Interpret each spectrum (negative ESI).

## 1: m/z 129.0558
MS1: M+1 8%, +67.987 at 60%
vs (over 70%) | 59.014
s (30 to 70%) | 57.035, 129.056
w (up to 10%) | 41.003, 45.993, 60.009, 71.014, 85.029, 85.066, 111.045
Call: Ion C6H9O3-, likely [M-H]- of C6H10O3; structure open. Estimated probability 0.98. Observed at 3.7 min. Energy setting: 77.
Chance of each structure for C6H10O3 [M-H]-: 4-Acetylbutyric acid, CC(=O)CCCC(=O)O 0.42; 6-hydroxyhexane-2,4-dione, CC(=O)CC(=O)CCO 0.06; 3-Oxobutyl acetate, CC(=O)CCOC(C)=O 0.04; something else 0.48
Annotated peaks: 41.003 C2HO- (loss of C4H8O2); 57.035 C3H5O- (loss of C3H4O2); 59.014 C2H3O2- (loss of C4H6O); 71.014 C3H3O2- (loss of C3H6O); 129.056 precursor

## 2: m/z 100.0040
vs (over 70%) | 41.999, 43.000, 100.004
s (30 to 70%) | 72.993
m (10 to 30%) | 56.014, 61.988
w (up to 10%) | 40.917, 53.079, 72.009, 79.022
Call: The ion is C3H2NO3-. Estimated probability 0.99. Observed at 3.7 min. Energy setting: 77.
Annotated peaks: 41.999 CNO- (loss of C2H2O2); 56.014 C2H2NO- (loss of CO2); 72.009 C2H2NO2- (loss of CO); 72.993 C2HO3- (loss of HCN); 100.004 precursor

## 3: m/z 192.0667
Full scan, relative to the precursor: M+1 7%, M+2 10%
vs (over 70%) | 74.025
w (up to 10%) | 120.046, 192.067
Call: [M-H]- of C10H11NO3: Phenylacetylglycine, O=C(O)CNC(=O)Cc1ccccc1. Estimated probability 0.93. Observed at 3.7 min. Energy setting: 77.
Chance of each structure for C10H11NO3 [M-H]-: Phenylacetylglycine, O=C(O)CNC(=O)Cc1ccccc1 0.93; something else 0.07
Annotated peaks: 74.025 C2H4NO2- glycinate; 192.067 precursor

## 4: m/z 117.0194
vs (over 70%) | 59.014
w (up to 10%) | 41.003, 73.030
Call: The ion is C4H5O4-. Estimated probability 1.00. Observed at 3.7 min. Energy setting: 77.
Annotated peaks: 59.014 C2H3O2- (loss of C2H2O2)

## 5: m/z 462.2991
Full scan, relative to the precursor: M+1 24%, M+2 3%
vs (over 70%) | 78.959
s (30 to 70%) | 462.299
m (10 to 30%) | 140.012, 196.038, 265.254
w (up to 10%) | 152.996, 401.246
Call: Ion C23H45NO6P-, likely [M-H]- of C23H46NO6P; structure open. Estimated probability 1.00. Observed at 3.8 min. Energy setting: 77.
Annotated peaks: 78.959 O3P-; 140.012 C2H7NO4P-; 196.038 C5H11NO5P-; 265.254 C18H33O- (loss of C5H12NO5P); 462.299 precursor

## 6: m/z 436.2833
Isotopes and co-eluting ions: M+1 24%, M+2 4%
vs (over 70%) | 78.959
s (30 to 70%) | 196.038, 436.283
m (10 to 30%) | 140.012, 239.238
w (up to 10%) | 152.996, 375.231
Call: The ion is C21H43NO6P-. Estimated probability 1.00. Observed at 3.8 min. Energy setting: 77.
Annotated peaks: 78.959 O3P-; 140.012 C2H7NO4P-; 196.038 C5H11NO5P-; 239.238 C16H31O- (loss of C5H12NO5P); 375.231 C19H36O5P- (loss of C2H7NO); 436.283 precursor

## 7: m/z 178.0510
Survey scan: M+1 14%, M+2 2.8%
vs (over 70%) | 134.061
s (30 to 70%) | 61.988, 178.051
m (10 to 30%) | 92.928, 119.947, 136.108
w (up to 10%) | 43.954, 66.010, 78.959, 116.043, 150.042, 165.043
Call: The ion is C9H8NO3-. Estimated probability 0.99. Observed at 3.9 min. Energy setting: 77.
Annotated peaks: 134.061 C8H8NO- (loss of CO2); 178.051 precursor

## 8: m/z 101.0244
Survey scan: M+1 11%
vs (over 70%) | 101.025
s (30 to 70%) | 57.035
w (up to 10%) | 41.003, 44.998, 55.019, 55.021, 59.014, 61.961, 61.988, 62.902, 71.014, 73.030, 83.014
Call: The ion is C4H5O3-. Possibly formed in the source. Estimated probability 1.00. Observed at 3.9 min. Energy setting: 77.
Annotated peaks: 41.003 C2HO- (loss of C2H4O2); 55.019 C3H3O- (loss of CH2O2); 57.035 C3H5O- (loss of CO2); 59.014 C2H3O2- (loss of C2H2O); 71.014 C3H3O2- (loss of CH2O); 73.030 C3H5O2- (loss of CO); 83.014 C4H3O2- (loss of H2O); 101.025 precursor

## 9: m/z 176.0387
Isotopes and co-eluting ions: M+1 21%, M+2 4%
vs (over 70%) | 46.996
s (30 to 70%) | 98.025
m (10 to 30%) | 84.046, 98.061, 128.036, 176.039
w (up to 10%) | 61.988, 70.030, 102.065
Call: Level 2: N-formyl-l-methionine | C6H11NO3S | [M-H]- | CSCCC(N=CO)C(=O)O. Observed at 3.9 min. Energy setting: 77.
Annotated peaks: 46.996 CH3S- (loss of C5H7NO3); 70.030 C3H4NO- (loss of C3H6O2S); 84.046 C4H6NO- (loss of C2H4O2S); 98.025 C4H4NO2- (loss of C2H6OS); 128.036 C5H6NO3- (loss of CH4S); 176.039 precursor

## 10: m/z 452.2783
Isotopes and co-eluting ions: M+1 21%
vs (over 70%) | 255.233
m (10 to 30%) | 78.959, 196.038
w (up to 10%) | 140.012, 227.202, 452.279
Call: Level 3: LPE 16:0 | C21H44NO7P | [M-H]-. Observed at 4.0 min. Energy setting: 77.
Annotated peaks: 78.959 O3P-; 140.012 C2H7NO4P-; 196.038 C5H11NO5P-; 255.233 C16H31O2- (loss of C5H12NO5P); 452.279 precursor

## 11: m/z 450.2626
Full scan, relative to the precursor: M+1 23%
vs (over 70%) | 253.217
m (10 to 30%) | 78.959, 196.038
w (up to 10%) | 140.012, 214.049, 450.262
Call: lysophosphatidylethanolamine; LPE 16:1; C21H42NO7P; [M-H]-. Observed at 4.0 min. Energy setting: 77.
Annotated peaks: 78.959 O3P-; 140.012 C2H7NO4P-; 196.038 C5H11NO5P-; 253.217 C16H29O2- (loss of C5H12NO5P); 450.262 precursor

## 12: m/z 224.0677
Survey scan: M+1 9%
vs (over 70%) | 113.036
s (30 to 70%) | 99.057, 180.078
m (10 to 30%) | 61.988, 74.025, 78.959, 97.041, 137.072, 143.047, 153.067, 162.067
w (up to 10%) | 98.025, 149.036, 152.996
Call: The ion is C9H10N3O4-. Estimated probability 1.00. Observed at 4.0 min. Energy setting: 77.
Annotated peaks: 74.025 C2H4NO2- (loss of C7H6N2O2); 97.041 C4H5N2O- (loss of C5H5NO3); 98.025 C4H4NO2- (loss of C5H6N2O2); 99.057 C4H7N2O- (loss of C5H3NO3); 113.036 C4H5N2O2- (loss of C5H5NO2); 137.072 C7H9N2O- (loss of C2HNO3); 143.047 C5H7N2O3- (loss of C4H3NO); 149.036 C7H5N2O2- (loss of C2H5NO2); 153.067 C7H9N2O2- (loss of C2HNO2); 162.067 C8H8N3O- (loss of CH2O3); 180.078 C8H10N3O2- (loss of CO2)

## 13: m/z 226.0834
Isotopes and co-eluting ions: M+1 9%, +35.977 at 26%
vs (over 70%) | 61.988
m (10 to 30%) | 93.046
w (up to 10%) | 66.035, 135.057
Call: The ion is C9H12N3O4-. Estimated probability 1.00. Observed at 4.2 min. Energy setting: 77.
Annotated peaks: 93.046 C5H5N2- (loss of C4H7NO4)

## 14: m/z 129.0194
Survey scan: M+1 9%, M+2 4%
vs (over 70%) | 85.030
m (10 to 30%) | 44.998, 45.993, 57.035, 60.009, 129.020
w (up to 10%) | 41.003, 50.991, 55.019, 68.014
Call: The ion is C5H5O4-. Estimated probability 1.00. Observed at 4.3 min. Energy setting: 77.
Annotated peaks: 41.003 C2HO- (loss of C3H4O3); 44.998 CHO2- (loss of C4H4O2); 55.019 C3H3O- (loss of C2H2O3); 57.035 C3H5O- (loss of C2O3); 85.030 C4H5O2- (loss of CO2); 129.020 precursor

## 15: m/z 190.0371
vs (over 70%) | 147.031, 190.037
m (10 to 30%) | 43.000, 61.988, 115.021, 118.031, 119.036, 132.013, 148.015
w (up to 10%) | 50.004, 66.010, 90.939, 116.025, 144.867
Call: The ion is C7H4N5O2-. Estimated probability 1.00. Observed at 4.4 min. Energy setting: 77.
Annotated peaks: 50.004 C3N- (loss of C4H4N4O2); 119.036 C5H3N4- (loss of C2HNO2); 190.037 precursor

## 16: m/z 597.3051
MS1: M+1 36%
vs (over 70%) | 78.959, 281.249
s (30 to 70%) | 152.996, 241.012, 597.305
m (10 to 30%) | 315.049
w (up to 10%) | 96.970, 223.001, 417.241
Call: Lipid: LPI 18:1 (C27H51O12P, [M-H]-). The chain is known only by its carbons and double bonds. Observed at 4.7 min. Energy setting: 77.
Annotated peaks: 78.959 O3P-; 96.970 H2O4P-; 152.996 C3H6O5P-; 241.012 C6H10O8P-; 281.249 C18H33O2-; 315.049 C9H16O10P-; 417.241 C21H38O6P- (loss of C6H12O6); 597.305 precursor

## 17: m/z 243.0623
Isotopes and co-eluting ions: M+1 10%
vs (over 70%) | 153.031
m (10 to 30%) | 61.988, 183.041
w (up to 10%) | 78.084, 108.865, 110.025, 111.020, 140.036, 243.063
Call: Putatively Pseudouridine (C9H12N2O6, [M-H]-): OCC1OC(c2cnc(O)nc2O)C(O)C1O. Observed at 4.8 min. Energy setting: 77.
Annotated peaks: 110.025 C5H4NO2- (loss of C4H7NO4); 111.020 C4H3N2O2- (loss of C5H8O4); 140.036 C6H6NO3- (loss of C3H5NO3); 153.031 C6H5N2O3- (loss of C3H6O3); 183.041 C7H7N2O4- (loss of C2H4O2); 243.063 precursor

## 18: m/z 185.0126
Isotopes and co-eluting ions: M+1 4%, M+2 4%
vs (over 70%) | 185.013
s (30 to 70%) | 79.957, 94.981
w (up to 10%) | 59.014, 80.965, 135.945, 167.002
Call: Ion C4H9O6S-, likely [M-H]- of C4H10O6S; structure open. Estimated probability 0.99. Observed at 4.8 min. Energy setting: 77.
Chance of each structure for C4H10O6S [M-H]-: O=S(=O)(O)CC(O)C(O)CO (in silico) 0.16; 2,3-dihydroxypropoxymethanesulfonic acid, O=S(=O)(O)COCC(O)CO 0.06; O=S(=O)(O)C(CO)C(O)CO (in silico) 0.04; something else 0.74
Annotated peaks: 80.965 HO3S- (loss of C4H8O3); 94.981 CH3O3S- (loss of C3H6O3); 167.002 C4H7O5S- (loss of H2O); 185.013 precursor

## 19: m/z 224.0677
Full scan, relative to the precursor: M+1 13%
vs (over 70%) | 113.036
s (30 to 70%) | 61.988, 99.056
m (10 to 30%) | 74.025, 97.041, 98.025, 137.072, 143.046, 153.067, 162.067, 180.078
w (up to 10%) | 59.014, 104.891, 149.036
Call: The ion is C9H10N3O4-. Likely class: Carboxylic acids and derivatives. Estimated probability 1.00. Observed at 4.9 min. Energy setting: 77.
Annotated peaks: 59.014 C2H3O2- (loss of C7H7N3O2); 74.025 C2H4NO2- (loss of C7H6N2O2); 97.041 C4H5N2O- (loss of C5H5NO3); 98.025 C4H4NO2- (loss of C5H6N2O2); 99.056 C4H7N2O- (loss of C5H3NO3); 113.036 C4H5N2O2- (loss of C5H5NO2); 137.072 C7H9N2O- (loss of C2HNO3); 143.046 C5H7N2O3- (loss of C4H3NO); 149.036 C7H5N2O2- (loss of C2H5NO2); 153.067 C7H9N2O2- (loss of C2HNO2); 162.067 C8H8N3O- (loss of CH2O3); 180.078 C8H10N3O2- (loss of CO2)

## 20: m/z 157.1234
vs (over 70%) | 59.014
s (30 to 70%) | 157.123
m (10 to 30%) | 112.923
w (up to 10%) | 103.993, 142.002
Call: Ion C9H17O2-, likely [M-H]- of C9H18O2; structure open. Estimated probability 0.93. Observed at 4.9 min. Energy setting: 77.
Chance of each structure for C9H18O2 [M-H]-: Heptyl acetate, CCCCCCCOC(C)=O 0.15; something else 0.85
Annotated peaks: 59.014 C2H3O2- (loss of C7H14); 157.123 precursor

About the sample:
Sample origin: Mus musculus
MS platform: Thermo orbitrap exploris 240
Preparation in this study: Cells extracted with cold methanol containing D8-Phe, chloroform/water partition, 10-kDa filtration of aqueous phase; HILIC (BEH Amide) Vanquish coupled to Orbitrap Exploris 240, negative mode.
This injection: time: 2 h; material: differentiated brown adipocytes; treatment: 13C-labelled BCAA (Leu, Ile, Val) tracer; genotype: MBC knockout; chromatography: HILIC; ACQUITY UPLC BEH Amide (100 × 2.1mm, 1.7um)
Title: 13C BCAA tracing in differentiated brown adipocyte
